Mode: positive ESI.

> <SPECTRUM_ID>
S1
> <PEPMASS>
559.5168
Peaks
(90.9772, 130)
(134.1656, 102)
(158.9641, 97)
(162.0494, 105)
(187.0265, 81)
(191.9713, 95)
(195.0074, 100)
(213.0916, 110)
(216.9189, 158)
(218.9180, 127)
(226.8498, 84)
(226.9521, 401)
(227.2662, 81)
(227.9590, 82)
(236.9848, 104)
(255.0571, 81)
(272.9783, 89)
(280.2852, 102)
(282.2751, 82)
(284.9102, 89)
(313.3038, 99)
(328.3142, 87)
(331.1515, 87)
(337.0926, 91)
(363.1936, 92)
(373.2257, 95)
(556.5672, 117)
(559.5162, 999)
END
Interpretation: Not annotated. It comes off at 747 s.

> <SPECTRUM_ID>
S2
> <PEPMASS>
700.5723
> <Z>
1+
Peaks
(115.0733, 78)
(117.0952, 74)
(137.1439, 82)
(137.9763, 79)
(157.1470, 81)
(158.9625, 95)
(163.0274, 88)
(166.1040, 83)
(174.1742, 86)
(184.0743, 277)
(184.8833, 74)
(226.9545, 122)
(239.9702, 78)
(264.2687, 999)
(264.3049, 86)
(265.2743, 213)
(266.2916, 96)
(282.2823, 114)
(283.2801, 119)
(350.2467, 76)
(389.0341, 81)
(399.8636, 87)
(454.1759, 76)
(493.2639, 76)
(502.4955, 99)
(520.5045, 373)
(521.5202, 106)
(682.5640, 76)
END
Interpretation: Head-group and chain ions give hexosylceramide: HexCer 18:1;O2/16:0, C40H77NO8, [M+H]+. It comes off at 651 s.
Annotated peaks: 264.2687 C18H34N+ | 350.2467 C24H32NO+ | 502.4955 C34H64NO+ | 682.5640 C40H76NO7+ loss of H2O

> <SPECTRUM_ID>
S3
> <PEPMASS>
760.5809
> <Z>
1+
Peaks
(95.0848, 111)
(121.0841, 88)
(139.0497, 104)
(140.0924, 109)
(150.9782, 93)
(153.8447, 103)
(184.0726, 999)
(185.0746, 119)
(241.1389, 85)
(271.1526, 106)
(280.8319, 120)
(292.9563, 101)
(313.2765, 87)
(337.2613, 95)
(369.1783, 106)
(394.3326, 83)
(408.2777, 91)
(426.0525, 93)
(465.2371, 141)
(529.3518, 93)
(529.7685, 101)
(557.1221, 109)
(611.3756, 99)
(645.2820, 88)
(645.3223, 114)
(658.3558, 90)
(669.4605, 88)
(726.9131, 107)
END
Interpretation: Level 3: PC 34:1 | C42H82NO8P | [M+H]+. It comes off at 434 s.
Annotated peaks: 95.0848 C7H11+ | 150.9782 C3H4O5P+ | 184.0726 C5H15NO4P+ | 271.1526 C14H23O5+ | 394.3326 C24H44NO3+

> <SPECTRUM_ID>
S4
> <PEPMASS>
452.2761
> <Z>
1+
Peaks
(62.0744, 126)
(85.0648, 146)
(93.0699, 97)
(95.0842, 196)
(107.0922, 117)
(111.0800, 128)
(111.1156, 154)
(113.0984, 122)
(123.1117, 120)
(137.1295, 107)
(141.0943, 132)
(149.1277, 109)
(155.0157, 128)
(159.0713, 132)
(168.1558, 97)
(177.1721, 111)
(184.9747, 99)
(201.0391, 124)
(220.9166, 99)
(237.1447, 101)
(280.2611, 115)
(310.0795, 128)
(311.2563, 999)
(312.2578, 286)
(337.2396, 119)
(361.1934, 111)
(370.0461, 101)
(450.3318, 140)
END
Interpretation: Level 3: LPE 16:1 | C21H42NO7P | [M+H]+. The chain is known only by its carbons and double bonds. It comes off at 368 s.
Annotated peaks: 85.0648 C5H9O+ | 93.0699 C7H9+ | 111.0800 C7H11O+ | 111.1156 C8H15+ | 311.2563 C19H35O3+ | 337.2396 C20H33O4+

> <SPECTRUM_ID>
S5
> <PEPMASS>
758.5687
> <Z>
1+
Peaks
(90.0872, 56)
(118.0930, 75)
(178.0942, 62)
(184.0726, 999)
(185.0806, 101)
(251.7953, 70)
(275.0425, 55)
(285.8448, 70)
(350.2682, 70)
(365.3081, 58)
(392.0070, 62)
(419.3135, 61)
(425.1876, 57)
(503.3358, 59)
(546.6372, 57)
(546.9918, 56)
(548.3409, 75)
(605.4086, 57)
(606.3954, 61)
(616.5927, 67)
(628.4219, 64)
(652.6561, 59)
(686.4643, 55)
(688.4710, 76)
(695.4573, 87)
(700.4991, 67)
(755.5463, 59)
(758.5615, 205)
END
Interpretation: PC 34:2, C42H80NO8P, [M+H]+; phosphatidylcholine by its class-specific fragments. It comes off at 615 s.
Annotated peaks: 184.0726 C5H15NO4P+ | 185.0806 C9H13O4+ | 350.2682 C21H36NO3+ | 419.3135 C26H43O4+ | 758.5615 precursor

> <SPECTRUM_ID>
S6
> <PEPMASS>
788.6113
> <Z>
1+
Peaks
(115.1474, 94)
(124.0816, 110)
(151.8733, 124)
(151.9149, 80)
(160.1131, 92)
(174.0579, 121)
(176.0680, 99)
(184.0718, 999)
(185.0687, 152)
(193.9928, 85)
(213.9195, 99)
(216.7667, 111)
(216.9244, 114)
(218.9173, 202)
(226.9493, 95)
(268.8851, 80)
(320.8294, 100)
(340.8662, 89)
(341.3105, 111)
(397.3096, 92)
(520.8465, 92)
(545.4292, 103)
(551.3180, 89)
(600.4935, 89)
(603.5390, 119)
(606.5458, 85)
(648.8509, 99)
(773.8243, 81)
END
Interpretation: Fragments are those of a phosphatidylcholine. Mass fits PC 36:1, C44H86NO8P, as [M+H]+. It comes off at 639 s.
Annotated peaks: 115.1474 C8H19+ | 160.1131 C11H14N+ | 184.0718 C9H12O4+• | 185.0687 C8H11NO4+• | 606.5458 C38H72NO4+

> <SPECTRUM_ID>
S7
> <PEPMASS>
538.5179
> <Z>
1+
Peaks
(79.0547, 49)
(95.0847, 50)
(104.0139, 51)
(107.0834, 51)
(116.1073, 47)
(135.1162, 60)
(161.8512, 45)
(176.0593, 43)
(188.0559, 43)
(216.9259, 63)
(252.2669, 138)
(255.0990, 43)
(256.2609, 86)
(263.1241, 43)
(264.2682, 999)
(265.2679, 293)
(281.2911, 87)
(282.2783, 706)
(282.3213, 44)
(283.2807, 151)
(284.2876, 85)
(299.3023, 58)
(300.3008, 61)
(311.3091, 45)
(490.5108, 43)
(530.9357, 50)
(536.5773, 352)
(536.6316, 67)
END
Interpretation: Head-group and chain ions give ceramide: Cer 18:1;O2/16:0, C34H67NO3, [M+H]+. It comes off at 750 s.
Annotated peaks: 79.0547 C6H7+ | 95.0847 C7H11+ | 116.1073 C6H14NO+ | 135.1162 C10H15+ | 252.2669 C17H34N+ | 264.2682 C18H34N+ | 282.2783 C18H36NO+

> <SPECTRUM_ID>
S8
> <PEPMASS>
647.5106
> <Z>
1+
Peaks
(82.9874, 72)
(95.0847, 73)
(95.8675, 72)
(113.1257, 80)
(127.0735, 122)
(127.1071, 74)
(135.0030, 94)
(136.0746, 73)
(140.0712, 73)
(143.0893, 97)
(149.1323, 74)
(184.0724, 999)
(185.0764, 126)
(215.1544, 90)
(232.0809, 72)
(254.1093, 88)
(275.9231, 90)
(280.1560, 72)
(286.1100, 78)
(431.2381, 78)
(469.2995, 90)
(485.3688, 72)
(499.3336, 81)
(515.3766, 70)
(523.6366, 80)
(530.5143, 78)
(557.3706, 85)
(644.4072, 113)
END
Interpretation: sphingomyelin; SM 30:1;O2; C35H71N2O6P; [M+H]+. It comes off at 550 s.
Annotated peaks: 95.0847 C7H11+ | 136.0746 C8H10NO+ | 140.0712 C7H10NO2+ | 149.1323 C11H17+ | 184.0724 C5H15NO4P+ | 485.3688 C23H54N2O6P+

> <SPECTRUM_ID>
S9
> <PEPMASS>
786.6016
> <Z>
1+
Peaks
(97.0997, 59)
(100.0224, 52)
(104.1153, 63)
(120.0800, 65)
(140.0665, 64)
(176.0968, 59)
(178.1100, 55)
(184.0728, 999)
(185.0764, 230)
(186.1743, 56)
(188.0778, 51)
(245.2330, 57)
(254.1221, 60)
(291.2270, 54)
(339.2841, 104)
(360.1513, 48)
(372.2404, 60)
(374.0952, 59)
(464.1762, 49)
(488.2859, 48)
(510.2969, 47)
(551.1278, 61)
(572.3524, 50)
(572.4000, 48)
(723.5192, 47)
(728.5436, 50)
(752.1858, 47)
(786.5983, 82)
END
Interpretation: PC 36:2, C44H84NO8P, [M+H]+; phosphatidylcholine by its class-specific fragments. It comes off at 450 s.
Annotated peaks: 120.0800 C8H10N+ | 184.0728 C5H15NO4P+ | 786.5983 precursor

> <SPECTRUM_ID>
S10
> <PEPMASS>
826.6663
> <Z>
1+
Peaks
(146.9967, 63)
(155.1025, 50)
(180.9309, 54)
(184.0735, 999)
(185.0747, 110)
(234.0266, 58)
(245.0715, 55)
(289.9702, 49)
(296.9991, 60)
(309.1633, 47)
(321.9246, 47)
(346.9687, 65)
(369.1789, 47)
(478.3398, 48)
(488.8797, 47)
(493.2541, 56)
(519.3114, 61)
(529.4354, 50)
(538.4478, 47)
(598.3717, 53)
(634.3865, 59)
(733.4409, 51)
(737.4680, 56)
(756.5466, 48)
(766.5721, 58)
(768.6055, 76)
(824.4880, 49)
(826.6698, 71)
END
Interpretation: ether phosphatidylcholine; PC O-40:3; C48H92NO7P; [M+H]+. Sum composition; the individual chains are not resolved. It comes off at 561 s.
Annotated peaks: 184.0735 C5H15NO4P+ | 529.4354 C31H62O4P+ | 826.6698 precursor

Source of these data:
Species: Homo sapiens
Mass spectrometer: maXis
Preparation in this study: Sputum thawed, extracted with ethyl acetate/methanol or ethanol, diluted in methanol with ampicillin standard; UPLC Kinetex C18 column, 0.1% formic acid water/acetonitrile gradient, Bruker maXis impact qTOF.
Study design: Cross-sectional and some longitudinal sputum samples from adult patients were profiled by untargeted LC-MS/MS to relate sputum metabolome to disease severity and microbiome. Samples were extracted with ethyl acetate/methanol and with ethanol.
Material: sputum
Method: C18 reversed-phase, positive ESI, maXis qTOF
Data set: Cross Sectional CF Sputum Samples
MassIVE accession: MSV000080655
